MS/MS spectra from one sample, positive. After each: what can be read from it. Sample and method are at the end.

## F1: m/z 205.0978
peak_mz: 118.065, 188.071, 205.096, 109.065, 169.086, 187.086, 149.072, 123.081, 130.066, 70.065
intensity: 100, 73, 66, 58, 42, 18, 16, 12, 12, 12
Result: The ion is C11H13N2O2+. Confidence 1.00. Retention 108 s.
Peak assignments: 205.096 = C11H13N2O2+ precursor; 188.071 = C11H10NO2+ (NH3 lost); 187.086 = C11H11N2O+ (H2O lost); 149.072 = C8H9N2O+ (C3H4O lost); 130.066 = C9H8N+ (C2H5NO2 lost); 123.081 = C8H11O+ (C3H2N2O lost); 118.065 = C8H8N+ (C3H5NO2 lost); 109.065 = C7H9O+ (C4H4N2O lost); 70.065 = C4H8N+

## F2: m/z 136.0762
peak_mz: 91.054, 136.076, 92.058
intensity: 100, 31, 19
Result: The ion is C8H10NO+. Confidence 0.95. Retention 108 s.
Peak assignments: 136.076 = C8H10NO+ precursor; 91.054 = C7H7+ (CH3NO lost)

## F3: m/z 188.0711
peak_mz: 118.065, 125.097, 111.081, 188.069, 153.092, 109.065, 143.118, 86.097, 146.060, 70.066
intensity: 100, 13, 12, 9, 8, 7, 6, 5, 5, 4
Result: The ion is C11H10NO2+. Confidence 0.93. Retention 109 s.
Peak assignments: 188.069 = C11H10NO2+ precursor; 146.060 = C9H8NO+ (C2H2O lost); 118.065 = C8H8N+ (C3H2O2 lost)

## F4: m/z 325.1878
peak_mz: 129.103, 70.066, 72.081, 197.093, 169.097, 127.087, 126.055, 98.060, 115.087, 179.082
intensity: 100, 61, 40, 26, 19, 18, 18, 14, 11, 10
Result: Ion C15H25N4O4+, likely [M+H]+ of C15H24N4O4; structure open. Likely class: Carboxylic acids and derivatives. Confidence 0.91. Retention 109 s.
Peak assignments: 197.093 = C9H13N2O3+; 179.082 = C9H11N2O2+; 169.097 = C8H13N2O2+; 129.103 = C6H13N2O+; 127.087 = C6H11N2O+; 126.055 = C6H8NO2+; 115.087 = C5H11N2O+; 98.060 = C5H8NO+; 72.081 = C4H10N+; 70.066 = C4H8N+
Structure candidates for C15H24N4O4 [M+H]+, most likely first: CC(NC(=O)C1CCCN1C=O)C(=O)NCC(=O)N1CCCC1 (in silico): 16%; not listed: 84%

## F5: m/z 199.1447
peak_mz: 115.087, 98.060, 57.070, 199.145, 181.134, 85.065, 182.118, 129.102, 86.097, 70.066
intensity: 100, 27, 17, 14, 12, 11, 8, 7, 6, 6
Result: The ion is C10H19N2O2+. Confidence 0.98. Retention 109 s.
Peak assignments: 199.145 = C10H19N2O2+ precursor; 182.118 = C10H16NO2+ (NH3 lost); 181.134 = C10H17N2O+ (H2O lost); 129.102 = C6H13N2O+ (C4H6O lost); 115.087 = C5H11N2O+ (C5H8O lost); 98.060 = C5H8NO+; 86.097 = C5H12N+; 85.065 = C5H9O+; 70.066 = C4H8N+; 57.070 = C4H9+

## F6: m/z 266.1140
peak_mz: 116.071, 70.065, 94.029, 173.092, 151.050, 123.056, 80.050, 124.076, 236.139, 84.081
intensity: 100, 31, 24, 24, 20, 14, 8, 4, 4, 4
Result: Ion C12H16N3O4+, likely [M+H]+ of C12H15N3O4; structure open. Likely class: Carboxylic acids and derivatives. Confidence 0.97. Retention 109 s.
Peak assignments: 173.092 = C7H13N2O3+ (C5H3NO lost); 151.050 = C7H7N2O2+; 124.076 = C7H10NO+; 123.056 = C6H7N2O+; 116.071 = C5H10NO2+; 94.029 = C5H4NO+; 80.050 = C5H6N+; 70.065 = C4H8N+
Structure candidates for C12H15N3O4 [M+H]+, most likely first: O=C(NCC(=O)N1CCCC1C(=O)O)c1ccc[nH]1 (in silico): 21%; not listed: 79%

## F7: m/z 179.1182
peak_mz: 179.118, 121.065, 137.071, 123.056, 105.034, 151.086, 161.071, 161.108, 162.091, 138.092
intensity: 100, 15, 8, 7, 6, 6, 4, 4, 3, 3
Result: The ion is C10H15N2O+. Confidence 0.98. Retention 111 s.
Peak assignments: 179.118 = C10H15N2O+ precursor; 162.091 = C10H12NO+ (NH3 lost); 161.108 = C10H13N2+ (H2O lost); 151.086 = C8H11N2O+ (C2H4 lost); 138.092 = C8H12NO+ (C2H3N lost); 137.071 = C7H9N2O+ (C3H6 lost); 123.056 = C6H7N2O+ (C4H8 lost); 121.065 = C8H9O+ (C2H6N2 lost); 105.034 = C7H5O+ (C3H10N2 lost)

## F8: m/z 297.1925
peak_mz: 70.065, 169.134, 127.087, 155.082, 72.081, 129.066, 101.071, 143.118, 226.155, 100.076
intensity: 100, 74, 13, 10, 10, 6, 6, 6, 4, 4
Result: Ion formula probably C14H25N4O3+. Confidence 0.77. Retention 111 s.
Peak assignments: 226.155 = C11H20N3O2+ (C3H5NO lost); 169.134 = C9H17N2O+; 155.082 = C7H11N2O2+; 143.118 = C7H15N2O+; 129.066 = C5H9N2O2+; 127.087 = C6H11N2O+; 101.071 = C4H9N2O+; 72.081 = C4H10N+; 70.065 = C4H8N+

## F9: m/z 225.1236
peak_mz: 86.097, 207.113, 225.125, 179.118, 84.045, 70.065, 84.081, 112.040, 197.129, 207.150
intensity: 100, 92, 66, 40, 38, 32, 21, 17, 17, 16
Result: The ion is C11H17N2O3+. Confidence 0.99. Retention 114 s.
Peak assignments: 225.125 = C11H17N2O3+ precursor; 207.113 = C11H15N2O2+ (H2O lost); 197.129 = C10H17N2O2+ (CO lost); 179.118 = C10H15N2O+ (CH2O2 lost); 112.040 = C5H6NO2+; 86.097 = C5H12N+; 84.081 = C5H10N+; 84.045 = C4H6NO+; 70.065 = C4H8N+

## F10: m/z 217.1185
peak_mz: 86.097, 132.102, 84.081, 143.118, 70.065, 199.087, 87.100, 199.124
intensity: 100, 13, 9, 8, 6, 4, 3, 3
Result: Ion C9H17N2O4+, likely [M+H]+ of C9H16N2O4; structure open. Likely class: Carboxylic acids and derivatives. Confidence 0.98. Retention 114 s.
Peak assignments: 143.118 = C7H15N2O+ (C2H2O3 lost); 132.102 = C6H14NO2+ (C3H3NO2 lost); 86.097 = C5H12N+; 84.081 = C5H10N+; 70.065 = C4H8N+
Structure candidates for C9H16N2O4 [M+H]+, most likely first: 2-[(2-formamidoacetyl)amino]-4-methylpentanoic acid, CC(C)CC(NC(=O)CNC=O)C(=O)O: 18%; not listed: 82%

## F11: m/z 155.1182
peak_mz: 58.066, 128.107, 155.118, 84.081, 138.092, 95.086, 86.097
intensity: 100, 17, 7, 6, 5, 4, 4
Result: The ion is C8H15N2O+. Confidence 1.00. Retention 115 s.
Peak assignments: 155.118 = C8H15N2O+ precursor; 138.092 = C8H12NO+ (NH3 lost); 128.107 = C7H14NO+ (HCN lost); 95.086 = C7H11+ (CH4N2O lost); 84.081 = C5H10N+ (C3H5NO lost); 58.066 = C3H8N+ (C5H7NO lost)

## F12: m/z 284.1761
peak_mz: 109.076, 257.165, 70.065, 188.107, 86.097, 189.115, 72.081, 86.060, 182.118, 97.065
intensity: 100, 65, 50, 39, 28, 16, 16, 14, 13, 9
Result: The ion is C17H22N3O+. Confidence 0.96. Retention 116 s.
Peak assignments: 257.165 = C16H21N2O+ (HCN lost); 189.115 = C12H15NO+•; 188.107 = C12H14NO+ (C5H8N2 lost); 109.076 = C6H9N2+; 97.065 = C6H9O+; 86.097 = C5H12N+; 86.060 = C4H8NO+; 72.081 = C4H10N+; 70.065 = C4H8N+

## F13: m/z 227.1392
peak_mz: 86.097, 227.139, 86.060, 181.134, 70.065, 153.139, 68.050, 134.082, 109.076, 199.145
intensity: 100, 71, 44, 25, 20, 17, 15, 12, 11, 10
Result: Ion C11H19N2O3+, likely [M+H]+ of C11H18N2O3; structure open. Likely class: Carboxylic acids and derivatives. Confidence 0.98. Retention 118 s.
Peak assignments: 227.139 = C11H19N2O3+ precursor; 199.145 = C10H19N2O2+ (CO lost); 181.134 = C10H17N2O+ (CH2O2 lost); 153.139 = C9H17N2+ (C2H2O3 lost); 134.082 = C5H12NO3+ (C6H7N lost); 109.076 = C6H9N2+; 86.097 = C5H12N+; 86.060 = C4H8NO+; 70.065 = C4H8N+; 68.050 = C4H6N+
Structure candidates for C11H18N2O3 [M+H]+, most likely first: CC(C)CC1NC(=O)C2C(O)CCN2C1=O: 18%; CC(C)CC1N=C(O)C2CCC(O)N2C1=O: 8%; CCC(C)C1NC(=O)C2C(O)CCN2C1=O: 7%; not listed: 67%

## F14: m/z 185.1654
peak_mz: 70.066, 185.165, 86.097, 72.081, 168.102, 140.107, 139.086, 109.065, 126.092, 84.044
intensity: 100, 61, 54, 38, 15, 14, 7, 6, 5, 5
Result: The ion is C10H21N2O+. Likely class: Carboxylic acids and derivatives. Confidence 0.97. Retention 118 s.
Peak assignments: 185.165 = C10H21N2O+ precursor; 140.107 = C8H14NO+ (C2H7N lost); 126.092 = C7H12NO+ (C3H9N lost); 86.097 = C5H12N+ (C5H9NO lost); 84.044 = C4H6NO+; 72.081 = C4H10N+; 70.066 = C4H8N+

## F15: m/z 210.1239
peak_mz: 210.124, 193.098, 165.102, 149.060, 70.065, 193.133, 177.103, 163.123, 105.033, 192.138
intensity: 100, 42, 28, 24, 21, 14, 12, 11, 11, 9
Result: The ion is C10H16N3O2+. Confidence 0.90. Retention 118 s.
Peak assignments: 210.124 = C10H16N3O2+ precursor; 193.098 = C10H13N2O2+ (NH3 lost); 165.102 = C9H13N2O+ (CH3NO lost); 149.060 = C9H9O2+ (CH7N3 lost); 105.033 = C7H5O+; 70.065 = C4H8N+

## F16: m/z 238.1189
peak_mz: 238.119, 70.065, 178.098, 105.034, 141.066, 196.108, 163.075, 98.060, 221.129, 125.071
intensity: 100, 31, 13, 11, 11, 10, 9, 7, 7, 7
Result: The ion is C11H16N3O3+. Confidence 0.97. Retention 119 s.
Peak assignments: 238.119 = C11H16N3O3+ precursor; 196.108 = C9H14N3O2+ (C2H2O lost); 178.098 = C9H12N3O+ (C2H4O2 lost); 163.075 = C10H11O2+ (CH5N3O lost); 141.066 = C6H9N2O2+ (C5H7NO lost); 125.071 = C6H9N2O+; 105.034 = C7H5O+; 98.060 = C5H8NO+; 70.065 = C4H8N+

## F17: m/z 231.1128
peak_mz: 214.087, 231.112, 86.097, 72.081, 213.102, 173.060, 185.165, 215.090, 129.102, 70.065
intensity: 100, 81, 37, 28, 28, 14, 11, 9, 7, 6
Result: The ion is C13H15N2O2+. Confidence 1.00. Retention 126 s.
Peak assignments: 231.112 = C13H15N2O2+ precursor; 214.087 = C13H12NO2+ (NH3 lost); 213.102 = C13H13N2O+ (H2O lost); 173.060 = C11H9O2+ (C2H6N2 lost); 72.081 = C4H10N+; 70.065 = C4H8N+

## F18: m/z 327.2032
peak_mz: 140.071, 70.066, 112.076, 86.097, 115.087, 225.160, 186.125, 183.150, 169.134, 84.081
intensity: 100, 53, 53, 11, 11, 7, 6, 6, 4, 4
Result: Ion C15H27N4O4+, likely [M+H]+ of C15H26N4O4; structure open. Likely class: Polypeptides. Confidence 0.99. Retention 128 s.
Peak assignments: 225.160 = C12H21N2O2+; 186.125 = C8H16N3O2+; 183.150 = C10H19N2O+; 169.134 = C9H17N2O+; 140.071 = C7H10NO2+; 115.087 = C5H11N2O+; 112.076 = C6H10NO+; 86.097 = C5H12N+; 84.081 = C5H10N+; 70.066 = C4H8N+

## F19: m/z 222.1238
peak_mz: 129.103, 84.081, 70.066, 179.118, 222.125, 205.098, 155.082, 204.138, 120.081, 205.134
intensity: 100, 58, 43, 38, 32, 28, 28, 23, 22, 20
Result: The ion is C11H16N3O2+. Confidence 0.98. Retention 128 s.
Peak assignments: 222.125 = C11H16N3O2+ precursor; 205.098 = C11H13N2O2+ (NH3 lost); 179.118 = C10H15N2O+ (HNCO lost); 155.082 = C7H11N2O2+ (C4H5N lost); 129.103 = C6H13N2O+ (C5H3NO lost); 120.081 = C8H10N+; 84.081 = C5H10N+; 70.066 = C4H8N+

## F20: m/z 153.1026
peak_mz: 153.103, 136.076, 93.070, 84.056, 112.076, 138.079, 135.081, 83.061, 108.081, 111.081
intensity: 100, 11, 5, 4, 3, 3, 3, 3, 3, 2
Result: The ion is C8H13N2O+. Confidence 0.99. Retention 128 s.
Peak assignments: 153.103 = C8H13N2O+ precursor; 136.076 = C8H10NO+ (NH3 lost); 112.076 = C6H10NO+ (C2H3N lost); 111.081 = C7H11O+ (CH2N2 lost); 108.081 = C7H10N+ (CH3NO lost); 93.070 = C7H9+ (CH4N2O lost); 83.061 = C4H7N2+ (C4H6O lost)

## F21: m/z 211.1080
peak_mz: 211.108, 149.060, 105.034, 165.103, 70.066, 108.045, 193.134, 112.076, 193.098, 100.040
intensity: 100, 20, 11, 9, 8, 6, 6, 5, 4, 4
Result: Ion C10H15N2O3+, likely [M+H]+ of C10H14N2O3; structure open. Confidence 0.84. Retention 129 s.
Peak assignments: 211.108 = C10H15N2O3+ precursor; 193.098 = C10H13N2O2+ (H2O lost); 165.103 = C9H13N2O+ (CH2O2 lost); 149.060 = C9H9O2+ (CH6N2O lost); 112.076 = C6H10NO+ (C4H5NO2 lost); 108.045 = C6H6NO+; 105.034 = C7H5O+; 100.040 = C4H6NO2+; 70.066 = C4H8N+
Structure candidates, most likely first: Betamipron, O=C(O)CCNC(=O)c1ccccc1 as [M+NH4]+: 16%; Pelopurin A, O=C1C2CCCN2C(=O)C2(O)CCCN12 as [M+H]+: 8%; Cyclic-Pro-hyp, O=C1C2CC(O)CN2C(=O)C2CCCN12 as [M+H]+: 4%; not listed: 72%

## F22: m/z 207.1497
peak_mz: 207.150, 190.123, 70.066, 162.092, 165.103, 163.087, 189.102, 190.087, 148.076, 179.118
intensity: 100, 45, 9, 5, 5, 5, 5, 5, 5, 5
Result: The ion is C12H19N2O+. Confidence 0.99. Retention 129 s.
Peak assignments: 207.150 = C12H19N2O+ precursor; 190.123 = C12H16NO+ (NH3 lost); 179.118 = C10H15N2O+ (C2H4 lost); 165.103 = C9H13N2O+ (C3H6 lost); 163.087 = C9H11N2O+ (C3H8 lost); 162.092 = C10H12NO+ (C2H7N lost); 148.076 = C9H10NO+ (C3H9N lost); 70.066 = C4H8N+

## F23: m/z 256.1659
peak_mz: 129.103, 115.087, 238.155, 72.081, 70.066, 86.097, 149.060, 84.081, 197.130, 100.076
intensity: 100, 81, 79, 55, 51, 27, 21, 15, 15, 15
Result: Ion C12H22N3O3+, likely [M+H]+ of C12H21N3O3; structure open. Confidence 0.84. Retention 129 s.
Peak assignments: 238.155 = C12H20N3O2+ (H2O lost); 197.130 = C10H17N2O2+ (C2H5NO lost); 149.060 = C9H9O2+; 129.103 = C6H13N2O+; 115.087 = C5H11N2O+; 100.076 = C5H10NO+; 86.097 = C5H12N+; 84.081 = C5H10N+; 72.081 = C4H10N+; 70.066 = C4H8N+

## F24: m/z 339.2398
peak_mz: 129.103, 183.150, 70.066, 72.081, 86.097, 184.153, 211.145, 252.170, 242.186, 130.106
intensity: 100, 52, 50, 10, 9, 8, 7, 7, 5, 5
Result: Ion C17H31N4O3+, likely [M+H]+ of C17H30N4O3; structure open. Likely class: Carboxylic acids and derivatives. Confidence 0.95. Retention 130 s.
Peak assignments: 242.186 = C12H24N3O2+ (C5H7NO lost); 211.145 = C11H19N2O2+; 183.150 = C10H19N2O+; 129.103 = C6H13N2O+; 86.097 = C5H12N+; 72.081 = C4H10N+; 70.066 = C4H8N+

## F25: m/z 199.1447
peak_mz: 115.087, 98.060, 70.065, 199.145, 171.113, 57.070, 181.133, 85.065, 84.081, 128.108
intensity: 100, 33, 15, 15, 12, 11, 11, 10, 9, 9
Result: The ion is C10H19N2O2+. Confidence 0.99. Retention 131 s.
Peak assignments: 199.145 = C10H19N2O2+ precursor; 181.133 = C10H17N2O+ (H2O lost); 171.113 = C8H15N2O2+ (C2H4 lost); 128.108 = C7H14NO+ (C3H5NO lost); 115.087 = C5H11N2O+ (C5H8O lost); 98.060 = C5H8NO+; 85.065 = C5H9O+; 84.081 = C5H10N+; 70.065 = C4H8N+; 57.070 = C4H9+

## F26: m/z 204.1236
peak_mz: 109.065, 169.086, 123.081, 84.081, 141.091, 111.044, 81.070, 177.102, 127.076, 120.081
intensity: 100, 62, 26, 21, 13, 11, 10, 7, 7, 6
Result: The ion is C9H18NO4+. Confidence 1.00. Retention 133 s.
Peak assignments: 169.086 = C9H13O3+ (H2O + NH3 lost); 141.091 = C8H13O2+ (CH5NO2 lost); 127.076 = C7H11O2+ (C2H7NO2 lost); 123.081 = C8H11O+ (CH7NO3 lost); 111.044 = C6H7O2+ (C3H11NO2 lost); 109.065 = C7H9O+ (C2H9NO3 lost); 81.070 = C6H9+

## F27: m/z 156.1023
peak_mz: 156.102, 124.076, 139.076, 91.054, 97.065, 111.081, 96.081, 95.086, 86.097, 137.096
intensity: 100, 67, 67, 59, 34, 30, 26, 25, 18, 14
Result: Ion C8H14NO2+, likely [M+H]+ of C8H13NO2; structure open. Confidence 0.81. Retention 134 s.
Peak assignments: 156.102 = C8H14NO2+ precursor; 139.076 = C8H11O2+ (NH3 lost); 124.076 = C7H10NO+ (CH4O lost); 111.081 = C7H11O+ (CH3NO lost); 97.065 = C6H9O+ (C2H5NO lost); 96.081 = C6H10N+ (C2H4O2 lost); 95.086 = C7H11+ (CH3NO2 lost); 91.054 = C7H7+ (CH7NO2 lost); 86.097 = C5H12N+ (C3H2O2 lost)

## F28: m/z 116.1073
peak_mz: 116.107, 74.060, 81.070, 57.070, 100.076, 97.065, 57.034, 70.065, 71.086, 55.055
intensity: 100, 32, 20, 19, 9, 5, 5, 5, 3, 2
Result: The ion is C6H14NO+. Confidence 1.00. Retention 134 s.
Peak assignments: 116.107 = C6H14NO+ precursor; 100.076 = C5H10NO+ (CH4 lost); 81.070 = C6H9+ (H2O + NH3 lost); 74.060 = C3H8NO+ (C3H6 lost); 71.086 = C5H11+ (CH3NO lost); 70.065 = C4H8N+ (C2H6O lost); 57.070 = C4H9+ (C2H5NO lost); 57.034 = C3H5O+ (C3H9N lost); 55.055 = C4H7+ (C2H7NO lost)

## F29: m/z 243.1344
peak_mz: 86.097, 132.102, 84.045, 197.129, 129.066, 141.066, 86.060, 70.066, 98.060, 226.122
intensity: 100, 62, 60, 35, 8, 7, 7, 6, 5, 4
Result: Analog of Pyroglutamylvaline (CC(C)C(NC(=O)C1CCC(=O)N1)C(=O)O); mass difference +14.0157, +CH2. Formula C11H18N2O4, [M+H]+. Likely change: one more CH2 (methylated form or homolog). Treat the relationship as a lead only. Retention 135 s.
Peak assignments: 197.129 = C10H17N2O2+ (CH2O2 lost); 132.102 = C6H14NO2+; 129.066 = C5H9N2O2+; 98.060 = C5H8NO+; 86.097 = C5H12N+; 84.045 = C4H6NO+; 70.066 = C4H8N+

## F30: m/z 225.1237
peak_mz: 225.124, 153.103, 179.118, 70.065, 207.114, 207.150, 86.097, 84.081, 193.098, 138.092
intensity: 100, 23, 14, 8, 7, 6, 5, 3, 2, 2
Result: The ion is C11H17N2O3+. Confidence 0.99. Retention 136 s.
Peak assignments: 225.124 = C11H17N2O3+ precursor; 207.114 = C11H15N2O2+ (H2O lost); 193.098 = C10H13N2O2+ (CH4O lost); 179.118 = C10H15N2O+ (CH2O2 lost); 153.103 = C8H13N2O+ (C3H4O2 lost); 138.092 = C8H12NO+ (C3H5NO2 lost); 86.097 = C5H12N+; 84.081 = C5H10N+; 70.065 = C4H8N+

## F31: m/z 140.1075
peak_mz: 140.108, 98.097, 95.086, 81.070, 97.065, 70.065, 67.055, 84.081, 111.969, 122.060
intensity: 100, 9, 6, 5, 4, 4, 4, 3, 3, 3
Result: The ion is C8H14NO+. Confidence 0.99. Retention 139 s.
Peak assignments: 140.108 = C8H14NO+ precursor; 98.097 = C6H12N+ (C2H2O lost); 97.065 = C6H9O+ (C2H5N lost); 95.086 = C7H11+ (CH3NO lost); 84.081 = C5H10N+ (C3H4O lost); 81.070 = C6H9+ (C2H5NO lost); 70.065 = C4H8N+ (C4H6O lost); 67.055 = C5H7+ (C3H7NO lost)

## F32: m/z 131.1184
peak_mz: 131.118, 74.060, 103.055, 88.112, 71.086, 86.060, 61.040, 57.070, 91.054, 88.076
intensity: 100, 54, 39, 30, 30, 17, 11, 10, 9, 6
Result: Ion C6H15N2O+, likely [M+H]+ of C6H14N2O; structure open. Likely class: Organic carbonic acids and derivatives. Confidence 0.94. Retention 140 s.
Peak assignments: 131.118 = C6H15N2O+ precursor; 88.112 = C5H14N+ (HNCO lost); 88.076 = C4H10NO+ (C2H5N lost); 86.060 = C4H8NO+ (C2H7N lost); 74.060 = C3H8NO+ (C3H7N lost); 71.086 = C5H11+ (CH4N2O lost); 57.070 = C4H9+ (C2H6N2O lost)
Structure candidates for C6H14N2O [M+H]+, most likely first: pentylurea, CCCCCNC(N)=O: 20%; 3-methylbutylurea, CC(C)CCNC(N)=O: 4%; not listed: 76%

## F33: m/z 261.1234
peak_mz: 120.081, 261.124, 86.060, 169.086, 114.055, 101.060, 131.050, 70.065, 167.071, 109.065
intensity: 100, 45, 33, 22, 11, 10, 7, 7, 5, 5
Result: The ion is C14H17N2O3+. Likely class: Carboxylic acids and derivatives. Confidence 1.00. Retention 140 s.
Peak assignments: 261.124 = C14H17N2O3+ precursor; 169.086 = C9H13O3+ (C5H4N2 lost); 167.071 = C9H11O3+ (C5H6N2 lost); 131.050 = C9H7O+; 120.081 = C8H10N+; 114.055 = C5H8NO2+; 109.065 = C7H9O+; 101.060 = C5H9O2+; 86.060 = C4H8NO+; 70.065 = C4H8N+

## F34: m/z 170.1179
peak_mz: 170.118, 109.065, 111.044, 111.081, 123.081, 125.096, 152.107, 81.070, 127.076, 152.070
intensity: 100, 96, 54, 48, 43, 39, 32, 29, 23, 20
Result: The ion is C9H16NO2+. Confidence 1.00. Retention 140 s.
Peak assignments: 170.118 = C9H16NO2+ precursor; 152.107 = C9H14NO+ (H2O lost); 127.076 = C7H11O2+ (C2H5N lost); 125.096 = C8H13O+ (CH3NO lost); 123.081 = C8H11O+ (CH5NO lost); 111.081 = C7H11O+ (C2H5NO lost); 111.044 = C6H7O2+ (C3H9N lost); 109.065 = C7H9O+ (C2H7NO lost); 81.070 = C6H9+ (C3H7NO2 lost)

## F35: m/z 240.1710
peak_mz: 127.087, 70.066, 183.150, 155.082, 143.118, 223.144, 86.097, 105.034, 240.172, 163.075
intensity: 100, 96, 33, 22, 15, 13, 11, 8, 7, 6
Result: The ion is C12H22N3O2+. Likely class: Carboxylic acids and derivatives. Confidence 0.99. Retention 140 s.
Peak assignments: 240.172 = C12H22N3O2+ precursor; 223.144 = C12H19N2O2+ (NH3 lost); 183.150 = C10H19N2O+ (C2H3NO lost); 155.082 = C7H11N2O2+ (C5H11N lost); 143.118 = C7H15N2O+ (C5H7NO lost); 127.087 = C6H11N2O+; 105.034 = C7H5O+; 86.097 = C5H12N+; 70.066 = C4H8N+

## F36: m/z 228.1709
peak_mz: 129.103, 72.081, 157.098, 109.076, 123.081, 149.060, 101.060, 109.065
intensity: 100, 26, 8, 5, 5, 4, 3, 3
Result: Ion formula probably C11H22N3O2+. Likely class: Carboxylic acids and derivatives. Confidence 0.76. Retention 141 s.
Peak assignments: 157.098 = C7H13N2O2+ (C4H9N lost); 129.103 = C6H13N2O+ (C5H9NO lost); 123.081 = C8H11O+; 109.076 = C6H9N2+; 72.081 = C4H10N+

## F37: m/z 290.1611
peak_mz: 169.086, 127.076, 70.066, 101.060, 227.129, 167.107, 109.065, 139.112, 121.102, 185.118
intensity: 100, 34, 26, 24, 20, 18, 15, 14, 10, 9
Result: The ion is C13H24NO6+. Confidence 0.99. Retention 145 s.
Peak assignments: 227.129 = C12H19O4+ (CH5NO2 lost); 185.118 = C10H17O3+; 169.086 = C9H13O3+; 167.107 = C10H15O2+; 139.112 = C9H15O+; 127.076 = C7H11O2+; 121.102 = C9H13+; 109.065 = C7H9O+; 101.060 = C5H9O2+

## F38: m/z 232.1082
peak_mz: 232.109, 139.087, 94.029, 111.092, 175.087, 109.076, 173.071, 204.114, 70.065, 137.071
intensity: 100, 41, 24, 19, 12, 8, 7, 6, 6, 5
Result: Ion C12H14N3O2+, likely [M+H]+ of C12H13N3O2; structure open. Confidence 0.95. Retention 146 s.
Peak assignments: 232.109 = C12H14N3O2+ precursor; 204.114 = C11H14N3O+ (CO lost); 175.087 = C10H11N2O+ (C2H3NO lost); 173.071 = C10H9N2O+ (C2H5NO lost); 139.087 = C7H11N2O+ (C5H3NO lost); 137.071 = C7H9N2O+ (C5H5NO lost); 111.092 = C6H11N2+; 109.076 = C6H9N2+; 94.029 = C5H4NO+; 70.065 = C4H8N+

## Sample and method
Organism or sample type: Homo sapiens
Instrument: Q Exactive
This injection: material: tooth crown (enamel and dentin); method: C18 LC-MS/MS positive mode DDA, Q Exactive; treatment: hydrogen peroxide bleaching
Title: phase 3 300 human teeth samples
